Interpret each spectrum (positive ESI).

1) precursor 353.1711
201.1022:1.000 = C12H13N2O+
353.1707:0.936 = precursor
219.1130:0.474 = C12H15N2O2+
335.1599:0.184 = C17H23N2O5+ loss of H2O
159.0918:0.151 = C10H11N2+
84.0806:0.067 = C5H10N+
69.0334:0.060 = C4H5O+
223.0720:0.050 = C10H11N2O4+
177.0657:0.049 = C9H9N2O2+
84.0445:0.034
86.0963:0.026
71.0490:0.025
205.1341:0.025
70.0650:0.024
75.0441:0.023
219.1375:0.022
-> C17H25N2O6+; most likely C17H24N2O6 as [M+H]+. No structure assigned. Confidence 0.92. Observed at 2.8 min.

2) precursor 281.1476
193.1312:1.000 = C9H18N2NaO+ loss of C3H4O3
281.1483:0.552 = precursor
194.1152:0.260 = C9H17NNaO2+ loss of C3H5NO2
84.0804:0.077 = C5H10N+
120.0809:0.076 = C8H10N+
239.1372:0.055 = C10H20N2NaO3+ loss of C2H2O
70.0647:0.033
149.0233:0.028
58.9635:0.027
-> C12H22N2NaO4+; most likely C12H22N2O4 as [M+Na]+. No structure assigned. Class: Carboxylic acids and derivatives. Confidence 0.98. Observed at 2.9 min.
Structure candidates for C12H22N2O4 [M+Na]+, most likely first: CCCC(=O)NCCCCC(NC(C)=O)C(=O)O (in silico) 0.12 | CC(=O)NCCCCCCC(NC(C)=O)C(=O)O (in silico) 0.03 | something else 0.85

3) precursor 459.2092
70.0654:1.000 = C4H8N+
185.0936:0.724
213.0889:0.480 = C12H11N3O+•
328.1169:0.298 = C18H18NO5+
215.1408:0.248 = C13H17N3+•
86.0968:0.212 = C5H12N+
155.1189:0.165
88.0396:0.112 = C3H6NO2+
125.0718:0.109 = C6H9N2O+
201.1247:0.099
247.1313:0.097
72.0811:0.095 = C4H10N+
344.1851:0.093
196.0620:0.090
167.0821:0.082 = C8H11N2O2+
310.1061:0.075
195.0771:0.067 = C9H11N2O3+
84.0812:0.061 = C5H10N+
74.0603:0.060 = C3H8NO+
84.0451:0.043 = C4H6NO+
268.0939:0.042
229.1561:0.040
132.1021:0.039
316.1870:0.039
293.0794:0.039
212.0950:0.034
229.1203:0.031
244.1311:0.031
-> C19H31N4O9+; most likely C19H30N4O9 as [M+H]+. No structure assigned. Confidence 0.99. Observed at 3.0 min.

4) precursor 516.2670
173.1288:1.000 = C8H17N2O2+
116.0705:0.474 = C5H10NO2+
201.1237:0.351 = C9H17N2O3+
229.1555:0.237 = C11H21N2O3+
187.1081:0.216 = C8H15N2O3+
70.0649:0.195 = C4H8N+
330.1657:0.184 = C14H24N3O6+
86.0963:0.153 = C5H12N+
201.0874:0.052 = C8H13N2O4+
102.0550:0.047 = C4H8NO2+
173.0922:0.047 = C7H13N2O3+
84.0807:0.047 = C5H10N+
401.2054:0.042
84.0441:0.041 = C4H6NO+
183.0747:0.040
461.4753:0.035
373.2094:0.034
-> C22H38N5O9+; most likely C22H37N5O9 as [M+H]+. No structure assigned. Class: Polypeptides. Confidence 0.99. Observed at 2.9 min.

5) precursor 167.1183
123.0916:1.000 = C7H11N2+ loss of C2H4O
149.1074:0.575 = C9H13N2+ loss of H2O
84.9595:0.220
80.0493:0.175 = C5H6N+ loss of C4H9NO
81.0445:0.140 = C4H5N2+ loss of C5H10O
121.0760:0.097 = C7H9N2+ loss of C2H6O
107.0602:0.091 = C6H7N2+ loss of C3H8O
167.1180:0.089 = precursor
139.0868:0.082 = C7H11N2O+ loss of C2H4
122.0839:0.061
82.0649:0.054 = C5H8N+ loss of C4H7NO
56.9647:0.053
102.9701:0.047
55.0541:0.046 = C4H7+
53.0386:0.046 = C4H5+
108.0682:0.043
125.0705:0.035
122.0723:0.033
79.0541:0.033
125.1076:0.031
70.0649:0.029
110.0840:0.026
121.0844:0.025
67.0541:0.023
96.0803:0.022
-> C9H15N2O+; most likely C9H14N2O as [M+H]+. No structure assigned. Confidence 0.80. Observed at 3.1 min.

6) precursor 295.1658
161.1072:1.000 = C10H13N2+
295.1655:0.414 = precursor
136.0757:0.362 = C8H10NO+
69.0334:0.044 = C4H5O+
119.0491:0.037
91.0541:0.034
86.0963:0.033
57.0334:0.031
-> C15H23N2O4+; most likely C15H22N2O4 as [M+H]+. No structure assigned. Confidence 0.81. Observed at 2.7 min.
Structure candidates for C15H22N2O4 [M+H]+, most likely first: Cc1cc2nc(C)n(CC(O)C(O)C(O)CO)c2cc1C (in silico) 0.16 | something else 0.84

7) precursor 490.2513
102.0547:1.000 = C4H8NO2+
243.1344:0.868 = C11H19N2O4+
84.0442:0.750 = C4H6NO+
184.1082:0.675 = C8H14N3O2+
212.1034:0.673 = C9H14N3O3+
86.0962:0.642 = C5H12N+
140.0705:0.590 = C7H10NO2+
185.0922:0.541 = C8H13N2O3+
197.1285:0.397 = C10H17N2O2+
213.0874:0.369 = C9H13N2O4+
230.1141:0.361 = C9H16N3O4+
132.1018:0.357 = C6H14NO2+
194.0924:0.331 = C9H12N3O2+
195.0763:0.322 = C9H11N2O3+
167.0815:0.220 = C8H11N2O2+
472.2408:0.218 = C20H34N5O8+ loss of H2O
341.1470:0.216
324.1193:0.193 = C16H20O7+•
231.0985:0.174
130.0499:0.169 = C5H8NO3+
203.1025:0.169 = C8H15N2O4+
202.1192:0.166 = C8H16N3O3+
83.0602:0.162 = C4H7N2+
74.0598:0.134 = C3H8NO+
359.1559:0.123 = C14H23N4O7+
101.0707:0.119 = C4H9N2O+
323.1345:0.115 = C13H23O9+
129.0658:0.103 = C5H9N2O2+
-> C20H36N5O9+; most likely C20H35N5O9 as [M+H]+. No structure assigned. Confidence 1.00. Observed at 2.7 min.

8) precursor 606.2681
301.1298:1.000 = C15H17N4O3+
110.0712:0.743 = C5H8N3+
273.1348:0.709 = C14H17N4O2+
340.1404:0.249 = C17H18N5O3+
228.1135:0.187 = C13H14N3O+
136.0757:0.114 = C8H10NO+
469.1982:0.089
191.0816:0.083 = C10H11N2O2+
350.1498:0.069 = C20H20N3O3+
487.2071:0.064 = C26H27N6O4+
606.2675:0.058 = precursor
322.1537:0.052
256.1080:0.042 = C14H14N3O2+
289.1187:0.040
284.1042:0.035
159.0915:0.035
83.0603:0.031
273.1004:0.025
352.1400:0.024
306.1458:0.022
273.1696:0.022
-> C30H36N7O7+; most likely C30H35N7O7 as [M+H]+. No structure assigned. Class: Polypeptides. Confidence 0.99. Observed at 2.8 min.
Structure candidates for C30H35N7O7 [M+H]+, most likely first: CC(O)C(NC(=O)C(Cc1c[nH]c2ccccc12)NC(=O)C(Cc1ccc(O)cc1)NC(=O)C(N)Cc1cnc[nH]1)C(=O)O (in silico) 0.13 | CC(O)C(NC(=O)C(Cc1c[nH]c2ccccc12)NC(=O)C(Cc1cnc[nH]1)NC(=O)C(N)Cc1ccc(O)cc1)C(=O)O (in silico) 0.04 | something else 0.83

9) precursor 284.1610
113.1072:1.000 = C6H13N2+
84.0442:0.209 = C4H6NO+
102.0548:0.147 = C4H8NO2+
70.0649:0.136 = C4H8N+
56.0494:0.101 = C3H6N+
58.0650:0.029
-> Tentative composition C13H22N3O4+. Another ion of the same compound would help confirm this. Confidence 0.72. Observed at 3.0 min.

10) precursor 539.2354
136.0757:1.000 = C8H10NO+
265.1186:0.494 = C13H17N2O4+
293.1140:0.278 = C14H17N2O5+
247.1293:0.147 = C10H19N2O5+
86.0962:0.130 = C5H12N+
132.1018:0.115 = C6H14NO2+
408.1409:0.113 = C18H22N3O8+
201.1234:0.086 = C9H17N2O3+
202.0858:0.082 = C12H12NO2+
84.0804:0.075 = C5H10N+
213.1232:0.051 = C10H17N2O3+
349.6738:0.041
455.9668:0.039
174.9071:0.038
84.0442:0.037
381.3519:0.033
-> C24H35N4O10+; most likely C24H34N4O10 as [M+H]+. No structure assigned. Class: Polypeptides. Confidence 0.99. Observed at 3.2 min.
Structure candidates for C24H34N4O10 [M+H]+, most likely first: CCC(C)C(NC(=O)C(CC(=O)O)NC(=O)C(CCC(=O)O)NC(=O)C(N)Cc1ccc(O)cc1)C(=O)O (in silico) 0.07 | CC(C)CC(NC(=O)C(CC(=O)O)NC(=O)C(CCC(=O)O)NC(=O)C(N)Cc1ccc(O)cc1)C(=O)O (in silico) 0.03 | something else 0.90

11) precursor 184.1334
93.0697:1.000 = C7H9+ loss of C3H9NO2
81.0445:0.368
55.0541:0.324 = C4H7+
67.0540:0.315 = C5H7+
107.0603:0.224
91.0540:0.211 = C7H7+ loss of C3H11NO2
142.0500:0.153
125.0708:0.134
83.0852:0.130 = C6H11+
111.0804:0.124 = C7H11O+ loss of C3H7NO
121.1012:0.118 = C9H13+ loss of CH5NO2
81.0696:0.111 = C6H9+
124.0868:0.104
166.0978:0.102 = C10H14O2+•
79.0541:0.100 = C6H7+
95.0491:0.095 = C6H7O+ loss of C4H11NO
138.0913:0.091 = C8H12NO+ loss of C2H6O
95.0603:0.068
72.0805:0.065 = C4H10N+
69.0334:0.053 = C4H5O+
80.0495:0.047 = C5H6N+
84.0444:0.047 = C4H6NO+
110.0965:0.042 = C7H12N+ loss of C3H6O2
105.0697:0.042 = C8H9+ loss of C2H9NO2
114.0556:0.038
95.0856:0.037
53.0386:0.034
166.0841:0.031
-> Composition C10H18NO2+; not identified further. Confidence 1.00. Observed at 3.0 min.

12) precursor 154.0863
100.0392:1.000 = C4H6NO2+ loss of C4H6
72.0806:0.890 = C4H10N+ loss of C4H2O2
55.0541:0.696 = C4H7+ loss of C4H5NO2
108.0807:0.499 = C7H10N+ loss of CH2O2
72.0442:0.385 = C3H6NO+ loss of C5H6O
55.0177:0.276 = C3H3O+ loss of C5H9NO
124.0757:0.271 = C7H10NO+ loss of CH2O
91.0541:0.252 = C7H7+ loss of CH5NO2
81.0697:0.200 = C6H9+ loss of C2H3NO2
70.0650:0.180 = C4H8N+ loss of C4H4O2
71.9401:0.180
154.0864:0.144 = precursor
93.0572:0.128 = C6H7N+•
82.0649:0.124 = C5H8N+ loss of C3H4O2
84.0443:0.102 = C4H6NO+ loss of C4H6O
123.0678:0.102 = C7H9NO+•
79.0541:0.099 = C6H7+ loss of C2H5NO2
137.0234:0.093
136.0757:0.092 = C8H10NO+ loss of H2O
126.0913:0.091 = C7H12NO+ loss of CO
81.0335:0.079 = C5H5O+ loss of C3H7NO
53.0385:0.078 = C4H5+
80.0492:0.068 = C5H6N+ loss of C3H6O2
94.0649:0.057 = C6H8N+ loss of C2H4O2
65.0384:0.055 = C5H5+ loss of C3H7NO2
109.0283:0.053 = C6H5O2+ loss of C2H7N
67.0542:0.051 = C5H7+ loss of C3H5NO2
96.0807:0.043 = C6H10N+ loss of C2H2O2
-> Composition C8H12NO2+; not identified further. Possibly formed in the source. Confidence 0.99. Observed at 2.8 min.

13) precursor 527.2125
201.1235:1.000 = C9H17N2O3+
72.0805:0.293 = C4H10N+
312.1565:0.284 = C12H27NO6P+
229.1190:0.197
266.1504:0.195 = C13H20N3O3+
429.2358:0.103
173.1286:0.099 = C8H17N2O2+
299.1023:0.094 = C16H15N2O4+
86.0961:0.081 = C5H12N+
298.1406:0.068
213.1239:0.065
155.1181:0.064 = C8H15N2O+
102.0549:0.059 = C4H8NO2+
84.0441:0.055 = C4H6NO+
183.1136:0.051
84.0806:0.047 = C5H10N+
527.2115:0.041 = precursor
316.1521:0.036
214.1270:0.033
284.1623:0.031
330.1679:0.030
428.1462:0.030
396.1179:0.028
328.1886:0.024
411.2249:0.024
505.3325:0.021
-> C19H36N4O11P+; most likely C19H35N4O11P as [M+H]+. No structure assigned. Confidence 0.99. Observed at 2.9 min.

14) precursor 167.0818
121.0759:1.000 = C7H9N2+ loss of CH2O2
122.0838:0.556 = C7H10N2+•
167.0817:0.439 = precursor
108.0681:0.312 = C6H8N2+•
149.0710:0.084 = C8H9N2O+ loss of H2O
123.0916:0.072 = C7H11N2+ loss of CO2
80.0492:0.038 = C5H6N+ loss of C3H5NO2
94.0650:0.033 = C6H8N+ loss of C2H3NO2
81.0445:0.023
84.9596:0.021
-> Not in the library, but it fragments like Trigonelline (C[n+]1cccc(C(=O)[O-])c1) offset by +29.0265 = +CH3N. Likely C8H10N2O2, observed as [M+H]+. Treat the relationship as a lead only. Observed at 2.8 min.

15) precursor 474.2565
86.0963:1.000 = C5H12N+
244.0929:0.902 = C9H14N3O5+
216.0981:0.869 = C8H14N3O4+
226.0824:0.572 = C9H12N3O4+
231.1705:0.346 = C11H23N2O3+
357.1765:0.346 = C15H25N4O6+
102.0548:0.316 = C4H8NO2+
199.0713:0.242 = C8H11N2O4+
87.0552:0.200 = C3H7N2O+
181.0608:0.154 = C8H9N2O3+
185.0558:0.152 = C7H9N2O4+
84.0443:0.139 = C4H6NO+
157.0607:0.129 = C6H9N2O3+
171.0765:0.106 = C7H11N2O3+
118.0862:0.080 = C5H12NO2+
198.0875:0.079 = C8H12N3O3+
252.1346:0.075 = C12H18N3O3+
72.0807:0.073 = C4H10N+
69.0697:0.072 = C5H9+
298.1401:0.062 = C13H20N3O5+
70.0286:0.054 = C3H4NO+
227.0666:0.050 = C9H11N2O5+
215.1392:0.049 = C10H19N2O3+
340.1508:0.049 = C15H22N3O6+
88.0391:0.041 = C3H6NO2+
129.0658:0.040 = C5H9N2O2+
339.1662:0.040 = C15H23N4O5+
225.1237:0.037
-> C20H36N5O8+; most likely C20H35N5O8 as [M+H]+. No structure assigned. Class: Polypeptides. Confidence 0.99. Observed at 3.1 min.
Structure candidates for C20H35N5O8 [M+H]+, most likely first: CC(C)CC(NC(=O)C(CCC(=O)O)NC(=O)C(N)CC(N)=O)C(=O)NC(C(=O)O)C(C)C (in silico) 0.10 | CCC(C)C(NC(=O)C(CCC(=O)O)NC(=O)C(N)CC(N)=O)C(=O)NC(C(=O)O)C(C)C (in silico) 0.03 | something else 0.87

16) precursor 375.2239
145.0972:1.000 = C6H13N2O2+
173.0923:0.419 = C7H13N2O3+
203.1392:0.299 = C9H19N2O3+
132.1019:0.280 = C6H14NO2+
86.0962:0.214 = C5H12N+
74.0598:0.180 = C3H8NO+
101.0708:0.156 = C4H9N2O+
157.1338:0.074 = C8H17N2O+
84.0442:0.073 = C4H6NO+
84.0805:0.073 = C5H10N+
244.1299:0.070 = C10H18N3O4+
115.0862:0.068 = C5H11N2O+
70.0649:0.047 = C4H8N+
100.0757:0.035
129.1018:0.033
143.0817:0.032
199.1071:0.032
127.0861:0.023
72.0806:0.021
-> C16H31N4O6+; most likely C16H30N4O6 as [M+H]+. No structure assigned. Class: Polypeptides. Confidence 0.99. Observed at 2.7 min.
Structure candidates for C16H30N4O6 [M+H]+, most likely first: CC(C)CC(NC(=O)C(C)NC(=O)C(C)NC(=O)C(N)C(C)O)C(=O)O (in silico) 0.07 | CCC(C)C(NC(=O)C(C)NC(=O)C(C)NC(=O)C(N)C(C)O)C(=O)O (in silico) 0.04 | CC(C)CC(NC(=O)C(C)NC(=O)C(N)C(C)O)C(=O)NC(C)C(=O)O 0.03 | something else 0.86

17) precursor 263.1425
56.0493:1.000 = C3H6N+
104.0527:0.422 = C4H10NS+
61.0105:0.314 = C2H5S+
86.0963:0.127 = C5H12N+
74.0599:0.047 = C3H8NO+
132.1019:0.038
120.0807:0.027
172.1158:0.027
215.1397:0.024
116.0706:0.022
-> C11H23N2O3S+; most likely C11H22N2O3S as [M+H]+. No structure assigned. Class: Carboxylic acids and derivatives. Confidence 1.00. Observed at 2.9 min.
Structure candidates for C11H22N2O3S [M+H]+, most likely first: methionylisoleucine, CCC(C)C(NC(=O)C(N)CCSC)C(=O)O 0.42 | Met-Leu, CSCCC(N)C(=O)NC(CC(C)C)C(=O)O 0.17 | something else 0.41

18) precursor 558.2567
231.0980:1.000 = C9H15N2O5+
230.1139:0.902 = C9H16N3O4+
136.0757:0.878 = C8H10NO+
283.1448:0.739 = C17H19N2O2+
120.0807:0.665 = C8H10N+
84.0443:0.572 = C4H6NO+
101.0708:0.516 = C4H9N2O+
248.1244:0.370 = C9H18N3O5+
213.0872:0.338 = C9H13N2O4+
311.1396:0.186 = C18H19N2O3+
276.1348:0.176 = C14H18N3O3+
86.0962:0.167 = C5H12N+
120.0655:0.152 = C4H10NO3+
212.1033:0.122 = C9H14N3O3+
439.1984:0.084 = C23H27N4O5+
165.1025:0.078 = C9H13N2O+
185.0922:0.062 = C8H13N2O3+
377.1828:0.047 = C18H25N4O5+
259.1079:0.039
229.1182:0.038
130.0497:0.032
346.1254:0.032
102.0548:0.030
395.1919:0.029
140.0706:0.029
83.0604:0.027
91.0541:0.027
360.1556:0.026
-> C27H36N5O8+; most likely C27H35N5O8 as [M+H]+. No structure assigned. Class: Polypeptides. Confidence 0.99. Observed at 3.0 min.
Structure candidates for C27H35N5O8 [M+H]+, most likely first: CC(O)C(NC(=O)C(CCC(N)=O)NC(=O)C(Cc1ccccc1)NC(=O)C(N)Cc1ccc(O)cc1)C(=O)O (in silico) 0.05 | CC(O)C(NC(=O)C(CCC(N)=O)NC(=O)C(Cc1ccc(O)cc1)NC(=O)C(N)Cc1ccccc1)C(=O)O (in silico) 0.05 | something else 0.90

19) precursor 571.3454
126.0912:1.000 = C7H12NO+
213.1238:0.875 = C10H17N2O3+
84.0806:0.814 = C5H10N+
359.2298:0.718
189.1235:0.566 = C8H17N2O3+
129.1024:0.263 = C6H13N2O+
171.1128:0.233 = C8H15N2O2+
383.2315:0.192 = C23H31N2O3+
297.1434:0.187
311.1220:0.116 = C12H17N5O5+•
457.5025:0.085
197.1263:0.081
193.9743:0.073
341.2216:0.072
153.1016:0.066 = C8H13N2O+
489.1952:0.060
152.9122:0.057
118.1034:0.054
-> C26H47N6O8+; most likely C26H46N6O8 as [M+H]+. No structure assigned. Confidence 0.99. Observed at 2.6 min.
Structure candidates for C26H46N6O8 [M+H]+, most likely first: CC(=O)NCCCCC(NC(=O)C(CCCCNC(C)=O)NC(=O)C(CCCCNC(C)=O)NC(C)=O)C(=O)O 0.49 | 2,6-bis(2,6-diacetamidohexanoylamino)hexanoic acid, CC(=O)NCCCCC(NC(C)=O)C(=O)NCCCCC(NC(=O)C(CCCCNC(C)=O)NC(C)=O)C(=O)O 0.06 | something else 0.45

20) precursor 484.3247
211.1557:1.000 = C10H19N4O+
229.1552:0.888 = C11H21N2O3+
484.3254:0.852 = precursor
70.0650:0.764 = C4H8N+
157.1083:0.500 = C6H13N4O+
228.1825:0.486 = C10H22N5O+
256.1769:0.279 = C11H22N5O2+
239.1511:0.253
371.2408:0.214 = C16H31N6O4+
112.0870:0.145 = C5H10N3+
140.0818:0.130 = C6H10N3O+
84.0806:0.107 = C5H10N+
86.0962:0.104 = C5H12N+
169.1339:0.103 = C9H17N2O+
213.1247:0.095
341.8542:0.070
84.0441:0.067 = C4H6NO+
196.1463:0.066
125.9354:0.063
103.9842:0.060
105.0470:0.059
73.8850:0.052
-> C22H42N7O5+; most likely C22H41N7O5 as [M+H]+. No structure assigned. Confidence 0.96. Observed at 2.9 min.
Structure candidates for C22H41N7O5 [M+H]+, most likely first: CCC(C)C(NC(=O)C1CCCN1C(=O)C(NC(=O)C(N)CCCNC(=N)N)C(C)C)C(=O)O (in silico) 0.08 | CC(C)CC(NC(=O)C1CCCN1C(=O)C(NC(=O)C(N)CCCNC(=N)N)C(C)C)C(=O)O (in silico) 0.07 | something else 0.85

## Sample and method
Organism: Amycolatopsis japonicum
Mass spectrometer: Orbitrap ID-X
Preparation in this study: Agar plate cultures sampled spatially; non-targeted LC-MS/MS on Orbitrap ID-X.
Sample: setting: agar plate; genotype: EDDS gene deletion mutant
Dataset: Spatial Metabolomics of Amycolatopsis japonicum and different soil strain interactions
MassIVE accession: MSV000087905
